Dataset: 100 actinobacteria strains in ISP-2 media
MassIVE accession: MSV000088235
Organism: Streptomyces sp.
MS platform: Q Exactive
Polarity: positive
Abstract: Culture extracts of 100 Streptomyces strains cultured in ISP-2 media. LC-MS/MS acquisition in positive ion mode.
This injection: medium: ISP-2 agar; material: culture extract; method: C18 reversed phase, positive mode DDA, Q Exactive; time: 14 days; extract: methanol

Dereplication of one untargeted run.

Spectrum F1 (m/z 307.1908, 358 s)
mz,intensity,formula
307.191,79,precursor
290.184,14,
289.180,100,C18H25O3+
267.196,16,
223.134,10,C13H19O3+
209.118,9,C12H17O3+
207.102,7,C12H15O3+
197.117,11,C11H17O3+
175.149,16,C13H19+
169.086,7,C9H13O3+
163.148,15,C12H19+
155.070,7,C8H11O3+
153.091,7,C9H13O2+
149.133,11,C11H17+
141.055,7,C7H9O3+
137.096,10,C9H13O+
135.117,8,C10H15+
127.039,52,C6H7O3+
121.101,40,C9H13+
115.039,7,C5H7O3+
111.081,15,C7H11O+
107.086,7,C8H11+
Interpretation: Ion formula C18H27O4+; adduct and structure open.

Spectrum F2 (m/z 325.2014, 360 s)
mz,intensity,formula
308.194,8,
307.191,71,C18H27O4+
290.184,12,
289.181,100,C18H25O3+
271.170,7,C18H23O2+
223.133,9,C13H19O3+
209.118,8,C12H17O3+
207.102,8,C12H15O3+
197.118,13,C11H17O3+
175.149,18,C13H19+
169.086,8,C9H13O3+
163.149,19,C12H19+
155.071,7,C8H11O3+
149.133,13,C11H17+
141.055,6,C7H9O3+
137.096,10,C9H13O+
135.117,7,C10H15+
127.039,49,C6H7O3+
121.101,45,C9H13+
115.039,7,C5H7O3+
111.081,11,C7H11O+
107.086,8,C8H11+
Interpretation: Ion formula C18H29O5+; adduct and structure open.

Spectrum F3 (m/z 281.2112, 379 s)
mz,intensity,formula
281.212,32,precursor
263.201,2,
239.165,4,
225.149,7,C13H21O3+
211.133,10,C12H19O3+
197.118,8,C11H17O3+
183.102,10,C10H15O3+
169.086,10,C9H13O3+
155.070,4,
141.055,7,C7H9O3+
128.043,4,
127.039,100,C6H7O3+
123.081,6,C8H11O+
121.101,2,
115.039,11,C5H7O3+
111.117,2,
109.029,9,C6H5O2+
Interpretation: Ion formula C17H29O3+; adduct and structure open.

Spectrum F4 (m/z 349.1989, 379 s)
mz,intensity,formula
349.199,100,precursor
309.206,3,C18H29O4+
309.132,2,
291.196,1,C18H27O3+
281.212,14,C17H29O3+
225.149,1,C13H21O3+
197.118,1,C11H17O3+
183.102,2,C10H15O3+
169.086,4,C9H13O3+
139.112,1,C9H15O+
127.076,1,C7H11O2+
127.039,5,C6H7O3+
124.084,1,
123.081,3,C8H11O+
121.102,1,C9H13+
115.075,2,C6H11O2+
115.039,1,C5H7O3+
113.060,4,C6H9O2+
111.081,2,C7H11O+
111.044,1,C6H7O2+
109.065,2,C7H9O+
101.060,2,C5H9O2+
Interpretation: Ion formula C18H30NaO5+; adduct and structure open. Another ion of the same compound would help confirm this.

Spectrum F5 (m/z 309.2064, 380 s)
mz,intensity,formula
309.207,23,precursor
291.196,6,C18H27O3+
282.215,6,
281.212,53,C17H29O3+
251.126,3,
239.165,4,C14H23O3+
225.149,12,C13H21O3+
211.133,18,C12H19O3+
197.118,13,C11H17O3+
183.102,16,C10H15O3+
179.068,3,
169.086,11,C9H13O3+
155.070,4,C8H11O3+
141.055,7,C7H9O3+
137.096,3,
127.039,100,C6H7O3+
123.117,3,
123.081,8,C8H11O+
121.101,4,C9H13+
115.039,12,C5H7O3+
109.101,9,C8H13+
109.029,7,C6H5O2+
Interpretation: Best ion formula, uncertain: C18H29O4+.

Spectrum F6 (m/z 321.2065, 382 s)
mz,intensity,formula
321.207,100,precursor
304.200,10,
303.196,85,C19H27O3+
281.212,24,
223.134,9,C13H19O3+
221.118,11,C13H17O3+
211.133,11,C12H19O3+
207.102,7,C12H15O3+
197.118,12,C11H17O3+
189.164,6,C14H21+
183.102,8,C10H15O3+
169.086,12,C9H13O3+
163.149,6,C12H19+
135.117,26,C10H15+
127.039,57,C6H7O3+
125.096,6,C8H13O+
123.081,7,C8H11O+
121.101,41,C9H13+
115.039,7,C5H7O3+
111.081,11,C7H11O+
109.101,6,C8H13+
107.086,11,C8H11+
Interpretation: Ion formula C19H29O4+; adduct and structure open.

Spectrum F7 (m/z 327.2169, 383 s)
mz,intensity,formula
327.217,6,precursor
310.210,9,
309.207,78,C18H29O4+
291.196,3,
282.215,10,
281.212,100,C17H29O3+
239.165,3,
225.149,11,C13H21O3+
211.133,12,C12H19O3+
197.118,13,C11H17O3+
183.102,11,C10H15O3+
169.086,7,C9H13O3+
155.071,4,
141.055,4,C7H9O3+
127.039,47,C6H7O3+
115.039,6,C5H7O3+
109.101,3,
109.029,4,
Interpretation: C18H31O5+; most likely C18H30O5 as [M+H]+. No structure assigned.

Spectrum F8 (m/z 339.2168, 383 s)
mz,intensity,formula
322.210,11,
321.207,100,C19H29O4+
304.200,11,
303.196,95,C19H27O3+
237.149,7,C14H21O3+
223.134,7,C13H19O3+
221.118,19,C13H17O3+
211.133,10,C12H19O3+
209.079,8,
207.102,8,C12H15O3+
200.238,6,
197.118,8,C11H17O3+
189.164,9,C14H21+
183.102,8,C10H15O3+
169.086,7,C9H13O3+
163.149,6,C12H19+
135.117,30,C10H15+
127.039,51,C6H7O3+
123.081,7,C8H11O+
121.101,49,C9H13+
115.039,6,C5H7O3+
107.086,16,C8H11+
Interpretation: Ion formula C19H31O5+; adduct and structure open.

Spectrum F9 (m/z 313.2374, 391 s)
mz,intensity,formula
296.231,9,
295.228,62,C18H31O3+
253.181,4,C15H25O3+
249.222,2,
239.165,13,C14H23O3+
225.149,15,C13H21O3+
211.133,17,C12H19O3+
197.118,16,C11H17O3+
183.102,15,C10H15O3+
169.086,11,C9H13O3+
155.071,6,C8H11O3+
141.055,8,C7H9O3+
128.043,4,
127.039,100,C6H7O3+
115.039,12,C5H7O3+
109.102,4,
109.029,7,C6H5O2+
Interpretation: C18H33O4+; most likely C18H32O4 as [M+H]+. No structure assigned.

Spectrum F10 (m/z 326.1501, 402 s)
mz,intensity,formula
326.151,33,precursor
281.149,11,
280.145,100,C17H18N3O+
213.066,8,C12H9N2O2+
212.082,5,C12H10N3O+
185.071,4,
Interpretation: C18H20N3O3+; most likely C18H19N3O3 as [M+H]+. No structure assigned.
Ranked candidates for C18H19N3O3 [M+H]+: CCC(C)C(NC(=O)c1cc2c(cn1)[nH]c1ccccc12)C(=O)O: 0.05; CC(C)CC(NC(=O)c1nccc2c1[nH]c1ccccc12)C(=O)O (in silico): 0.04; CC(C)CC(NC(=O)c1cc2c(cn1)[nH]c1ccccc12)C(=O)O: 0.03; something else: 0.88

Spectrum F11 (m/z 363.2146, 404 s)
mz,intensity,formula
363.215,100,precursor
295.227,14,C18H31O3+
253.180,1,C15H25O3+
239.165,1,C14H23O3+
225.149,1,C13H21O3+
211.133,1,C12H19O3+
197.118,1,C11H17O3+
183.102,1,C10H15O3+
169.086,2,C9H13O3+
145.050,1,C6H9O4+
139.076,1,C8H11O2+
127.039,3,C6H7O3+
125.060,1,C7H9O2+
123.081,2,C8H11O+
115.076,2,C6H11O2+
113.060,2,C6H9O2+
111.081,1,C7H11O+
101.060,2,C5H9O2+
Interpretation: Ion formula C19H32NaO5+; adduct and structure open. Another ion of the same compound would help confirm this.

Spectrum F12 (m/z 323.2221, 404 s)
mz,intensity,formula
323.222,7,precursor
305.212,6,C19H29O3+
296.231,5,
295.227,51,C18H31O3+
253.180,6,C15H25O3+
239.165,12,C14H23O3+
225.149,12,C13H21O3+
211.133,16,C12H19O3+
209.079,4,
197.118,14,C11H17O3+
183.102,13,C10H15O3+
169.086,14,C9H13O3+
155.071,6,C8H11O3+
141.055,9,C7H9O3+
137.096,3,
127.039,100,C6H7O3+
123.117,3,
123.081,5,C8H11O+
115.039,12,C5H7O3+
113.060,4,
109.101,5,C8H13+
109.029,7,C6H5O2+
Interpretation: C19H31O4+; most likely C19H30O4 as [M+H]+. No structure assigned.

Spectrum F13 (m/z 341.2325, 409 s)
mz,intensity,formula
323.222,6,C19H31O4+
296.231,14,
295.227,100,C18H31O3+
253.180,3,
239.165,10,C14H23O3+
225.149,10,C13H21O3+
211.133,10,C12H19O3+
197.118,10,C11H17O3+
183.102,7,C10H15O3+
169.086,5,C9H13O3+
155.071,2,
141.055,3,
127.039,33,C6H7O3+
115.039,4,C5H7O3+
109.029,2,
Interpretation: C19H33O5+; most likely C19H32O5 as [M+H]+. No structure assigned.

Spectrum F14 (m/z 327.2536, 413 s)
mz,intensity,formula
311.222,5,C18H31O4+
310.247,8,
309.243,57,C19H33O3+
267.196,6,C16H27O3+
253.180,15,C15H25O3+
239.165,18,C14H23O3+
225.149,16,C13H21O3+
211.133,18,C12H19O3+
197.118,18,C11H17O3+
183.102,16,C10H15O3+
169.086,13,C9H13O3+
155.071,6,C8H11O3+
141.055,8,C7H9O3+
128.042,4,
127.039,100,C6H7O3+
115.039,12,C5H7O3+
109.029,8,C6H5O2+
Interpretation: Ion formula C19H35O4+; adduct and structure open.

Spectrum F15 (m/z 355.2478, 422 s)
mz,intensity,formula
355.249,6,precursor
338.242,5,
337.238,29,C20H33O4+
319.228,3,
310.246,14,
309.243,100,C19H33O3+
308.901,3,
267.196,5,C16H27O3+
253.180,18,C15H25O3+
239.165,18,C14H23O3+
225.149,16,C13H21O3+
211.133,15,C12H19O3+
197.118,16,C11H17O3+
183.102,11,C10H15O3+
169.086,7,C9H13O3+
155.070,2,
141.055,3,
127.039,37,C6H7O3+
123.081,3,
115.039,4,C5H7O3+
109.101,3,
109.029,3,
Interpretation: C20H35O5+; most likely C20H34O5 as [M+H]+. No structure assigned.
